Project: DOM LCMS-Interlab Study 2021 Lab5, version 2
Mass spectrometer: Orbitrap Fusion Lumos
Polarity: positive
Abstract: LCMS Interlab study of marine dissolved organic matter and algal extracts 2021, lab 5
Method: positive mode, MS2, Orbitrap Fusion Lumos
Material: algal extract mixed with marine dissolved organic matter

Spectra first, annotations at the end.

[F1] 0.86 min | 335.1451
strong (>30%): 75.044 [C3H7O2+] 93.054 [C3H9O3+] 126.054 [C6H8NO2+] 127.038 [C6H7O3+] 138.055 [C7H8NO2+] 162.112 [C7H16NO3+] 191.000 304.102 [C12H18NO8+ (CH5N lost)] 304.174 318.135
medium (5-30%): 60.044 [C2H6NO+] 85.028 [C4H5O2+] 111.044 [C6H7O2+] 135.044 [C8H7O2+] 137.059 [C8H9O2+] 160.097 [C7H14NO3+] 168.065 [C8H10NO3+] 180.101 [C10H14NO2+] 208.132 [C12H18NO2+] 209.011 265.036 318.170
[F2] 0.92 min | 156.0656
strong (>30%): 114.055 [C5H8NO2+ (C2H2O lost)]
medium (5-30%): 53.038 [C4H5+] 55.054 [C4H7+] 56.049 [C3H6N+] 68.049 [C4H6N+ (C3H4O3 lost)] 69.033 [C4H5O+ (C3H5NO2 lost)] 70.065 [C4H8N+ (C3H2O3 lost)] 71.049 [C4H7O+ (C3H3NO2 lost)] 72.044 [C3H6NO+ (C4H4O2 lost)] 72.081 [C4H10N+ (C3O3 lost)] 72.937 82.065 [C5H8N+ (C2H2O3 lost)] 83.049 [C5H7O+ (C2H3NO2 lost)] 84.044 [C4H6NO+ (C3H4O2 lost)] 86.060 [C4H8NO+ (C3H2O2 lost)] 90.947 96.044 [C5H6NO+ (C2H4O2 lost)] 97.028 [C5H5O2+ (C2H5NO lost)] 110.060 [C6H8NO+ (CH2O2 lost)] 111.044 [C6H7O2+ (CH3NO lost)] 138.055 [C7H8NO2+ (H2O lost)] 156.065 [C7H10NO3+ (precursor)]
[F3] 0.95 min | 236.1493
strong (>30%): 236.149 [C10H22NO5+ (precursor)]
medium (5-30%): 57.033 [C3H5O+] 58.065 [C3H8N+] 59.073 126.055 [C6H8NO2+] 138.055 [C7H8NO2+ (C3H14O3 lost)]
weak (<5%): 60.081 [C3H10N+] 69.033 [C4H5O+] 75.044 [C3H7O2+] 84.044 [C4H6NO+] 85.028 [C4H5O2+] 87.044 [C4H7O2+] 96.044 [C5H6NO+] 97.028 [C5H5O2+] 98.060 [C5H8NO+] 111.044 [C6H7O2+] 144.065 190.086 190.122 218.081 218.102 218.117
[F4] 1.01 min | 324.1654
strong (>30%): 130.086 [C6H12NO2+] 160.097 [C7H14NO3+] 292.139 [C12H22NO7+ (CH4O lost)] 306.154 [C13H24NO7+ (H2O lost)] 324.165 [C13H26NO8+ (precursor)]
medium (5-30%): 70.065 [C4H8N+] 74.060 [C3H8NO+] 84.044 [C4H6NO+] 85.028 [C4H5O2+] 87.044 [C4H7O2+] 88.075 [C4H10NO+] 97.028 [C5H5O2+] 98.060 [C5H8NO+] 112.050 112.075 [C6H10NO+] 116.070 [C5H10NO2+] 118.086 [C5H12NO2+] 144.102 [C7H14NO2+] 146.081 [C6H12NO3+] 178.107 [C7H16NO4+] 274.128 [C12H20NO6+ (CH6O2 lost)] 288.144 [C13H22NO6+ (2 H2O lost)]
[F5] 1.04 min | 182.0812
strong (>30%): 91.054 [C7H7+ (C2H5NO3 lost)] 119.049 [C8H7O+ (CH5NO2 lost)] 123.044 [C7H7O2+ (C2H5NO lost)] 136.076 [C8H10NO+ (CH2O2 lost)]
medium (5-30%): 95.049 [C6H7O+ (C3H5NO2 lost)] 147.044 [C9H7O2+ (H2O + NH3 lost)] 165.055 [C9H9O3+ (NH3 lost)] 182.081 [C9H12NO3+ (precursor)]
weak (<5%): 59.049 73.028 94.065 96.044 108.081 109.065 [C7H9O+ (C2H3NO2 lost)] 118.065 [C8H8N+ (CH2O2 + H2O lost)] 122.060 123.080 124.084 133.049 154.050 164.071 164.107

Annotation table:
F1 (335.1451): The ion is C13H23N2O8+. Another ion of the same compound would help confirm this.
F2 (156.0656): The ion is C7H10NO3+.
F3 (236.1493): The ion is C10H22NO5+.
F4 (324.1654): The ion is C13H26NO8+.
F5 (182.0812): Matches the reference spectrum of Tyrosine. Formula C9H11NO3, ion [M+H]+, structure NC(Cc1ccc(O)cc1)C(=O)O.
